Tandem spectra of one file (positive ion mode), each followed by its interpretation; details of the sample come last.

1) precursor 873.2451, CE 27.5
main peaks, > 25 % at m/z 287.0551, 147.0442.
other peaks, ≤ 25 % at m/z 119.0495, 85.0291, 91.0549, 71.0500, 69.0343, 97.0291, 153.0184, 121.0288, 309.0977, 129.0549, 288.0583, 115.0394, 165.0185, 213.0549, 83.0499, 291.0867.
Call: [M+H]+ of C41H44O21: camellikaempferoside A, CC1OC(OCC2OC(Oc3c(-c4ccc(O)cc4)oc4cc(O)cc(O)c4c3=O)C(OC(=O)C=Cc3ccc(O)cc3)C(OC3OCC(O)C(O)C3O)C2O)C(O)C(O)C1O, or an isomer much like it. Likely class: Flavonoids. Estimated probability 0.93.
Assigned peaks: 71.0500 = C4H7O+; 85.0291 = C4H5O2+; 91.0549 = C7H7+; 119.0495 = C8H7O+; 147.0442 = C9H7O2+; 287.0551 = C15H11O6+
Candidates for C41H44O21 [M+H]+, with the chance of each: camellikaempferoside A, CC1OC(OCC2OC(Oc3c(-c4ccc(O)cc4)oc4cc(O)cc(O)c4c3=O)C(OC(=O)C=Cc3ccc(O)cc3)C(OC3OCC(O)C(O)C3O)C2O)C(O)C(O)C1O (11%); CC1OC(Oc2cc(O)c3c(=O)c(OC4OCC(O)C(O)C4OC4OC(COC(=O)C=Cc5ccc(O)cc5)C(O)C(O)C4O)c(-c4ccc(O)cc4)oc3c2)C(O)C(O)C1O (9%); CC1OC(OC2C(Oc3c(-c4ccc(O)cc4)oc4cc(OC5OC(CO)C(O)C5O)cc(O)c4c3=O)OC(CO)C(O)C2OC(=O)C=Cc2ccc(O)cc2)C(O)C(O)C1O (in silico) (7%); something else (73%)

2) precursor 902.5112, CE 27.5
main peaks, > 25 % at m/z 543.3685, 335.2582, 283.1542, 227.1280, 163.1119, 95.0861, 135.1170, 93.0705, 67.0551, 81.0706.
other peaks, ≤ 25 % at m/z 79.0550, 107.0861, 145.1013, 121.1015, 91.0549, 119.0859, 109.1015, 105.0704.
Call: Ion C45H76NO17+, likely [M+NH4]+ of C45H72O17; structure open. Estimated probability 0.94.
Assigned peaks: 67.0551 = C5H7+; 79.0550 = C6H7+; 81.0706 = C6H9+; 91.0549 = C7H7+; 93.0705 = C7H9+; 95.0861 = C7H11+; 105.0704 = C8H9+; 107.0861 = C8H11+; 109.1015 = C8H13+; 119.0859 = C9H11+; 121.1015 = C9H13+; 135.1170 = C10H15+; 145.1013 = C11H13+; 163.1119 = C11H15O+; 227.1280 = C12H19O4+; 283.1542 = C15H23O5+; 335.2582 = C21H35O3+; 543.3685 = C33H51O6+

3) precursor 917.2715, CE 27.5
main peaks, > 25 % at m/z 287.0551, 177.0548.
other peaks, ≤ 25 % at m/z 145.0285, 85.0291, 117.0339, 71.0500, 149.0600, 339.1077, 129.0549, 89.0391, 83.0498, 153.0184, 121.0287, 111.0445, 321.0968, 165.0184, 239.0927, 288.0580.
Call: Composition C43H49O22+; not identified further. Likely class: Flavonoids. Estimated probability 1.00.
Assigned peaks: 71.0500 = C4H7O+; 85.0291 = C4H5O2+; 117.0339 = C8H5O+; 145.0285 = C9H5O2+; 177.0548 = C10H9O3+; 287.0551 = C15H11O6+

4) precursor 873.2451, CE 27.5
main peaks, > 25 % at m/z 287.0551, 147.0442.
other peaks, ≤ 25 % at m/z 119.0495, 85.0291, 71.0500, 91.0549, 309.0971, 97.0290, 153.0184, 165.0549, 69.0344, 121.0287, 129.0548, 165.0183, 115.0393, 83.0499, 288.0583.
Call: Composition C41H45O21+; not identified further. Estimated probability 1.00.
Assigned peaks: 71.0500 = C4H7O+; 85.0291 = C4H5O2+; 91.0549 = C7H7+; 119.0495 = C8H7O+; 147.0442 = C9H7O2+; 287.0551 = C15H11O6+

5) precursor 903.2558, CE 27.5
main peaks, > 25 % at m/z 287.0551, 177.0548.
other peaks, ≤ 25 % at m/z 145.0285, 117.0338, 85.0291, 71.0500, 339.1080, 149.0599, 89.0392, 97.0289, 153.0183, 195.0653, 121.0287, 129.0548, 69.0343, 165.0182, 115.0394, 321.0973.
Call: Composition C42H47O22+; not identified further. Likely class: Flavonoids. Estimated probability 1.00.
Assigned peaks: 71.0500 = C4H7O+; 85.0291 = C4H5O2+; 117.0338 = C8H5O+; 145.0285 = C9H5O2+; 177.0548 = C10H9O3+; 287.0551 = C15H11O6+

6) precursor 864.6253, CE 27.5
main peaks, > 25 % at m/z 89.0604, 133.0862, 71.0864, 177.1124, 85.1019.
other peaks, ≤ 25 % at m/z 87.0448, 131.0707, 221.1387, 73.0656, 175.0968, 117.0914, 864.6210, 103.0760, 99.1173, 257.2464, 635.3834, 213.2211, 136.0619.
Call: Ion C42H90NO16+, likely [M+NH4]+ of C42H86O16; structure open. Likely class: Organooxygen compounds. Estimated probability 0.91.
Assigned peaks: 71.0864 = C5H11+; 73.0656 = C4H9O+; 85.1019 = C6H13+; 87.0448 = C4H7O2+; 89.0604 = C4H9O2+; 99.1173 = C7H15+; 103.0760 = C5H11O2+; 117.0914 = C6H13O2+; 131.0707 = C6H11O3+; 133.0862 = C6H13O3+; 175.0968 = C8H15O4+; 177.1124 = C8H17O4+; 213.2211 = C14H29O+; 221.1387 = C10H21O5+; 864.6210 = C42H90NO16+ precursor
Candidates for C42H86O16 [M+NH4]+, with the chance of each: CCCCCCCCCCCCOCCOCCOCCOCCOCCOCCOCCOCCOCCOCCOCCOCCOCCOCCOCCO (30%); something else (70%)

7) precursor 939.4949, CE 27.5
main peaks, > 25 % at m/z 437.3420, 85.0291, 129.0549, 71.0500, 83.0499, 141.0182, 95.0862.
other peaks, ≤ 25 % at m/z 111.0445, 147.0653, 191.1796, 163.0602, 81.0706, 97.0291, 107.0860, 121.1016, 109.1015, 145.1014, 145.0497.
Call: Composition C48H75O18+; not identified further. Estimated probability 0.96.
Assigned peaks: 71.0500 = C4H7O+; 81.0706 = C6H9+; 83.0499 = C5H7O+; 85.0291 = C4H5O2+; 95.0862 = C7H11+; 97.0291 = C5H5O2+; 107.0860 = C8H11+; 109.1015 = C8H13+; 111.0445 = C6H7O2+; 121.1016 = C9H13+; 129.0549 = C6H9O3+; 141.0182 = C6H5O4+; 145.0497 = C6H9O4+; 145.1014 = C11H13+; 147.0653 = C6H11O4+; 163.0602 = C6H11O5+; 191.1796 = C14H23+; 437.3420 = C30H45O2+

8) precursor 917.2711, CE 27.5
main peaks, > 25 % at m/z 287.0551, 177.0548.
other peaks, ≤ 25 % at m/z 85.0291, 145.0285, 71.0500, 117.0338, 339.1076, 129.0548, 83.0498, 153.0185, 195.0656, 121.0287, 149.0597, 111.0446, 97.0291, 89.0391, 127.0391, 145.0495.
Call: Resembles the [M+H]+ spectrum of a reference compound (CC1OC(OCC2OC(Oc3c(-c4ccc(O)cc4)oc4cc(OC5OC(C)C(O)C(O)C5O)cc(O)c4c3=O)C(O)C(O)C2OC(=O)C=Cc2ccc(O)cc2)C(O)C(O)C1O, m/z 887.2604); the precursor differs by +CH2O. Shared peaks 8, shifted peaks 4. Ion C43H49O22+, neutral C43H48O22. The link is tentative. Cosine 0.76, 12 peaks.
Assigned peaks: 71.0500 = C4H7O+; 85.0291 = C4H5O2+; 121.0287 = C7H5O2+; 129.0548 = C6H9O3+; 149.0597 = C9H9O2+; 153.0185 = C7H5O4+; 177.0548 = C10H9O3+; 195.0656 = C10H11O4+; 287.0551 = C15H11O6+; 339.1076 = C16H19O8+

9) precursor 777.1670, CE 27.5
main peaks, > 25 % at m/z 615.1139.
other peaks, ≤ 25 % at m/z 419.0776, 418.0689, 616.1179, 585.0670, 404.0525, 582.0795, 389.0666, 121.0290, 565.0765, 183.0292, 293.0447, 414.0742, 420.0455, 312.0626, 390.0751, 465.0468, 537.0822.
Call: Ion C38H33O18+, likely [M+H]+ of C38H32O18; structure open. Estimated probability 0.93.
Assigned peaks: 419.0776 = C23H15O8+; 585.0670 = C30H17O13+; 615.1139 = C32H23O13+

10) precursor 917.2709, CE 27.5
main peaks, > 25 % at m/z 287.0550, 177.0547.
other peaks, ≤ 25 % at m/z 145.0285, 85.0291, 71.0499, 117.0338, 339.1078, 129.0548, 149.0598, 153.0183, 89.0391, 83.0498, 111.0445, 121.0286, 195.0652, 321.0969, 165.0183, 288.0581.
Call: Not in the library, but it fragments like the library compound (CC1OC(OCC2OC(Oc3c(-c4ccc(O)cc4)oc4cc(OC5OC(C)C(O)C(O)C5O)cc(O)c4c3=O)C(O)C(O)C2OC(=O)C=Cc2ccc(O)cc2)C(O)C(O)C1O) offset by +30.0106 = +CH2O. (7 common, 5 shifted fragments) That gives C43H48O22 ([M+H]+). The scaffold is a hypothesis. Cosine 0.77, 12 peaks.
Assigned peaks: 71.0499 = C4H7O+; 85.0291 = C4H5O2+; 121.0286 = C7H5O2+; 129.0548 = C6H9O3+; 149.0598 = C9H9O2+; 153.0183 = C7H5O4+; 165.0183 = C8H5O4+; 177.0547 = C10H9O3+; 195.0652 = C10H11O4+; 287.0550 = C15H11O6+; 321.0969 = C16H17O7+; 339.1078 = C16H19O8+

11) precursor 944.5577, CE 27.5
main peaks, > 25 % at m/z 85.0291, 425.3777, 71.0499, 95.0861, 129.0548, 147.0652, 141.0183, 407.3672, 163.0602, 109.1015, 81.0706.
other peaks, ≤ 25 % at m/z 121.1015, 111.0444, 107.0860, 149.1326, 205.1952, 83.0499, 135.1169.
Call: [M+NH4]+ of C48H78O17; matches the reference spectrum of OC1CC(C)(C)CC2C3=CCC4C5(C)CCC(OC6OC(C(=O)O)C(O)C(O)C6OC6OC(CO)C(O)C(O)C6OC6OC(C)C(O)C(O)C6O)C(C)(C)C5CCC4(C)C3(C)CCC12C. Regioisomers cannot be ruled out by MS2. Compound class: Lipids and lipid-like molecules / Prenol lipids.
Assigned peaks: 71.0499 = C4H7O+; 81.0706 = C6H9+; 83.0499 = C5H7O+; 85.0291 = C4H5O2+; 95.0861 = C7H11+; 107.0860 = C8H11+; 109.1015 = C8H13+; 111.0444 = C6H7O2+; 121.1015 = C9H13+; 129.0548 = C6H9O3+; 135.1169 = C10H15+; 141.0183 = C6H5O4+; 147.0652 = C6H11O4+; 149.1326 = C11H17+; 163.0602 = C6H11O5+; 205.1952 = C15H25+; 407.3672 = C30H47+; 425.3777 = C30H49O+

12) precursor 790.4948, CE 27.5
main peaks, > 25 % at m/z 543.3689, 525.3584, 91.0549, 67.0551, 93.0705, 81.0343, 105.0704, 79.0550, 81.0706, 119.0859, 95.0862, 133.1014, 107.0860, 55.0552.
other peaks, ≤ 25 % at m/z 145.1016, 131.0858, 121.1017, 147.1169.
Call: Ion C40H72NO14+; neutral C40H68O14, RDBE 7; structure open.
Assigned peaks: 55.0552 = C4H7+; 67.0551 = C5H7+; 79.0550 = C6H7+; 81.0343 = C5H5O+; 81.0706 = C6H9+; 91.0549 = C7H7+; 93.0705 = C7H9+; 95.0862 = C7H11+; 105.0704 = C8H9+; 107.0860 = C8H11+; 119.0859 = C9H11+; 121.1017 = C9H13+; 131.0858 = C10H11+; 133.1014 = C10H13+; 145.1016 = C11H13+; 147.1169 = C11H15+

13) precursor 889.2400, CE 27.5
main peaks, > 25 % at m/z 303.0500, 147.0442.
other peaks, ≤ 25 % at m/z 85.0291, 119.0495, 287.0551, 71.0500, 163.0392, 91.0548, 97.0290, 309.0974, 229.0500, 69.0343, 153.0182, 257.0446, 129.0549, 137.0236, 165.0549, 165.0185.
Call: Composition C41H45O22+; not identified further. Likely class: Flavonoids. Estimated probability 0.99.
Assigned peaks: 71.0500 = C4H7O+; 85.0291 = C4H5O2+; 119.0495 = C8H7O+; 147.0442 = C9H7O2+; 163.0392 = C9H7O3+; 287.0551 = C15H11O6+; 303.0500 = C15H11O7+

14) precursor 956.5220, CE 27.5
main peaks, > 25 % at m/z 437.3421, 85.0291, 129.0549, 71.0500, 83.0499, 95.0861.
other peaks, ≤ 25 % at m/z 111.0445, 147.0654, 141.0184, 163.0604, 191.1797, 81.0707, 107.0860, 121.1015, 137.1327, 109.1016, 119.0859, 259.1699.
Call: Ion C48H78NO18+, likely [M+NH4]+ of C48H74O18; structure open. Estimated probability 0.97.
Assigned peaks: 71.0500 = C4H7O+; 81.0707 = C6H9+; 83.0499 = C5H7O+; 85.0291 = C4H5O2+; 95.0861 = C7H11+; 107.0860 = C8H11+; 109.1016 = C8H13+; 111.0445 = C6H7O2+; 119.0859 = C9H11+; 121.1015 = C9H13+; 129.0549 = C6H9O3+; 137.1327 = C10H17+; 141.0184 = C6H5O4+; 147.0654 = C6H11O4+; 163.0604 = C6H11O5+; 191.1797 = C14H23+; 259.1699 = C17H23O2+; 437.3421 = C30H45O2+

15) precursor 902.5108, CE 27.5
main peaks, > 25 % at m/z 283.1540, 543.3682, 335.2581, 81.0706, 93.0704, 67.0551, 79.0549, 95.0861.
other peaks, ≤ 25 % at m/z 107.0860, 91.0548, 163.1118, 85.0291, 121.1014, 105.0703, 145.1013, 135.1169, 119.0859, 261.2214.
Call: Ion C45H76NO17+, likely [M+NH4]+ of C45H72O17; structure open. Estimated probability 0.94.
Assigned peaks: 67.0551 = C5H7+; 79.0549 = C6H7+; 81.0706 = C6H9+; 85.0291 = C4H5O2+; 91.0548 = C7H7+; 93.0704 = C7H9+; 95.0861 = C7H11+; 105.0703 = C8H9+; 107.0860 = C8H11+; 119.0859 = C9H11+; 121.1014 = C9H13+; 135.1169 = C10H15+; 145.1013 = C11H13+; 163.1118 = C11H15O+; 261.2214 = C18H29O+; 283.1540 = C15H23O5+; 335.2581 = C21H35O3+; 543.3682 = C33H51O6+

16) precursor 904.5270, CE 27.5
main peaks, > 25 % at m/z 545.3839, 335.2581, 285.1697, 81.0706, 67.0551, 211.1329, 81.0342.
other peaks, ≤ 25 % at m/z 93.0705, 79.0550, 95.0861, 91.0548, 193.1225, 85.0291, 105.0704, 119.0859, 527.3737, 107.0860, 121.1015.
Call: Ion C45H78NO17+, likely [M+NH4]+ of C45H74O17; structure open. Estimated probability 0.97.
Assigned peaks: 67.0551 = C5H7+; 79.0550 = C6H7+; 81.0342 = C5H5O+; 81.0706 = C6H9+; 85.0291 = C4H5O2+; 91.0548 = C7H7+; 93.0705 = C7H9+; 95.0861 = C7H11+; 105.0704 = C8H9+; 107.0860 = C8H11+; 119.0859 = C9H11+; 121.1015 = C9H13+; 193.1225 = C12H17O2+; 211.1329 = C12H19O3+; 285.1697 = C15H25O5+; 335.2581 = C21H35O3+; 527.3737 = C33H51O5+; 545.3839 = C33H53O6+

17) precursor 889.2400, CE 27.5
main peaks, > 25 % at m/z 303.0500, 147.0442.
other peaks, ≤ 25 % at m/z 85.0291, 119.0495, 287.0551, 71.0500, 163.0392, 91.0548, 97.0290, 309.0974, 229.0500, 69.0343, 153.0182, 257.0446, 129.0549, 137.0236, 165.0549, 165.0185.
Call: Composition C41H45O22+; not identified further. Likely class: Flavonoids. Estimated probability 0.99.
Assigned peaks: 71.0500 = C4H7O+; 85.0291 = C4H5O2+; 119.0495 = C8H7O+; 147.0442 = C9H7O2+; 163.0392 = C9H7O3+; 287.0551 = C15H11O6+; 303.0500 = C15H11O7+

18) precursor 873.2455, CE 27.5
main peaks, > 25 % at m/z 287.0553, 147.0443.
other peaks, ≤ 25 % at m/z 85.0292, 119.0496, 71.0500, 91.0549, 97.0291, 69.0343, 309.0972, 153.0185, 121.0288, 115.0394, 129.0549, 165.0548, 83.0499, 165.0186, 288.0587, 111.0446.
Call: Composition C41H45O21+; not identified further. Likely class: Flavonoids. Estimated probability 1.00.
Assigned peaks: 71.0500 = C4H7O+; 85.0292 = C4H5O2+; 91.0549 = C7H7+; 119.0496 = C8H7O+; 147.0443 = C9H7O2+; 287.0553 = C15H11O6+

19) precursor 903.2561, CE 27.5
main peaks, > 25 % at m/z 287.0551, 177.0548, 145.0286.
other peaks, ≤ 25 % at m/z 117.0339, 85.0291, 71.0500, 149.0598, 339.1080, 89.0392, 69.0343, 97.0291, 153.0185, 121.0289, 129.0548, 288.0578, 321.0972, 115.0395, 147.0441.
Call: Composition C42H47O22+; not identified further. Likely class: Flavonoids. Estimated probability 1.00.
Assigned peaks: 71.0500 = C4H7O+; 85.0291 = C4H5O2+; 117.0339 = C8H5O+; 145.0286 = C9H5O2+; 177.0548 = C10H9O3+; 287.0551 = C15H11O6+

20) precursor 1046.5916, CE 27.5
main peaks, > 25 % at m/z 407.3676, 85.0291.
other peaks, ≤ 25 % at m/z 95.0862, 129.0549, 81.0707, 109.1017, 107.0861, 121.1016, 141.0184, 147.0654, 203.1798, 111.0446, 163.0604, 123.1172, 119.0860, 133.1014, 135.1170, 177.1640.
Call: Ion C52H88NO20+, likely [M+NH4]+ of C52H84O20; structure open. Estimated probability 0.94.
Assigned peaks: 81.0707 = C6H9+; 85.0291 = C4H5O2+; 95.0862 = C7H11+; 107.0861 = C8H11+; 109.1017 = C8H13+; 111.0446 = C6H7O2+; 119.0860 = C9H11+; 121.1016 = C9H13+; 123.1172 = C9H15+; 129.0549 = C6H9O3+; 133.1014 = C10H13+; 135.1170 = C10H15+; 141.0184 = C6H5O4+; 147.0654 = C6H11O4+; 163.0604 = C6H11O5+; 177.1640 = C13H21+; 203.1798 = C15H23+; 407.3676 = C30H47+

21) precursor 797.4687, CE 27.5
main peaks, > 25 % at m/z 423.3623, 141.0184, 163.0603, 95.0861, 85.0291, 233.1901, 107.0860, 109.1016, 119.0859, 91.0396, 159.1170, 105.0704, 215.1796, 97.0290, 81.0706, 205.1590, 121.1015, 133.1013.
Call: Composition C42H69O14+; not identified further. Likely class: Prenol lipids. Estimated probability 1.00.
Assigned peaks: 81.0706 = C6H9+; 85.0291 = C4H5O2+; 91.0396 = C3H7O3+; 95.0861 = C7H11+; 97.0290 = C5H5O2+; 105.0704 = C8H9+; 107.0860 = C8H11+; 109.1016 = C8H13+; 119.0859 = C9H11+; 121.1015 = C9H13+; 133.1013 = C10H13+; 141.0184 = C6H5O4+; 159.1170 = C12H15+; 163.0603 = C6H11O5+; 205.1590 = C14H21O+; 215.1796 = C16H23+; 233.1901 = C16H25O+; 423.3623 = C30H47O+

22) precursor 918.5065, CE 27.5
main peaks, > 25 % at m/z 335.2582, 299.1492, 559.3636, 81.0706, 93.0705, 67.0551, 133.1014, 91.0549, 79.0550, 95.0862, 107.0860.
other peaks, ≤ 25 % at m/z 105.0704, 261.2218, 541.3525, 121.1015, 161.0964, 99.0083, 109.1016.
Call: Ion C45H76NO18+, likely [M+NH4]+ of C45H72O18; structure open. Estimated probability 0.90.
Assigned peaks: 67.0551 = C5H7+; 79.0550 = C6H7+; 81.0706 = C6H9+; 91.0549 = C7H7+; 93.0705 = C7H9+; 95.0862 = C7H11+; 99.0083 = C4H3O3+; 105.0704 = C8H9+; 107.0860 = C8H11+; 109.1016 = C8H13+; 121.1015 = C9H13+; 133.1014 = C10H13+; 161.0964 = C11H13O+; 261.2218 = C18H29O+; 299.1492 = C15H23O6+; 335.2582 = C21H35O3+; 541.3525 = C33H49O6+; 559.3636 = C33H51O7+

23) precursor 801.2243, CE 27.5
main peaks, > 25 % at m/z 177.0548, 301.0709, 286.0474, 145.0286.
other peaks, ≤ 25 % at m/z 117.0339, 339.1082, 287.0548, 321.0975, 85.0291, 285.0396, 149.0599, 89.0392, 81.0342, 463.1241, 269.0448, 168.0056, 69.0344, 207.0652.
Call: Ion C38H41O19+, likely [M+H]+ of C38H40O19; structure open. Estimated probability 0.96.
Assigned peaks: 85.0291 = C4H5O2+; 89.0392 = C7H5+; 117.0339 = C8H5O+; 145.0286 = C9H5O2+; 149.0599 = C9H9O2+; 177.0548 = C10H9O3+; 285.0396 = C15H9O6+; 286.0474 = C15H10O6+•; 287.0548 = C15H11O6+; 301.0709 = C16H13O6+; 321.0975 = C16H17O7+; 339.1082 = C16H19O8+

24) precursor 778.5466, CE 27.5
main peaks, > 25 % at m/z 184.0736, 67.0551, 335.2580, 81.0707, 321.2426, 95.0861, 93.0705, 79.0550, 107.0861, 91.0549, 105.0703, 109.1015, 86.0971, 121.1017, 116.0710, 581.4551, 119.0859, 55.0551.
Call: Formula only (level 4): ion C44H76NO10+; adduct uncertain.
Assigned peaks: 55.0551 = C4H7+; 67.0551 = C5H7+; 79.0550 = C6H7+; 81.0707 = C6H9+; 86.0971 = C5H12N+; 91.0549 = C7H7+; 93.0705 = C7H9+; 95.0861 = C7H11+; 105.0703 = C8H9+; 107.0861 = C8H11+; 109.1015 = C8H13+; 116.0710 = C5H10NO2+; 119.0859 = C9H11+; 121.1017 = C9H13+; 184.0736 = C9H12O4+•; 321.2426 = C20H33O3+; 335.2580 = C21H35O3+
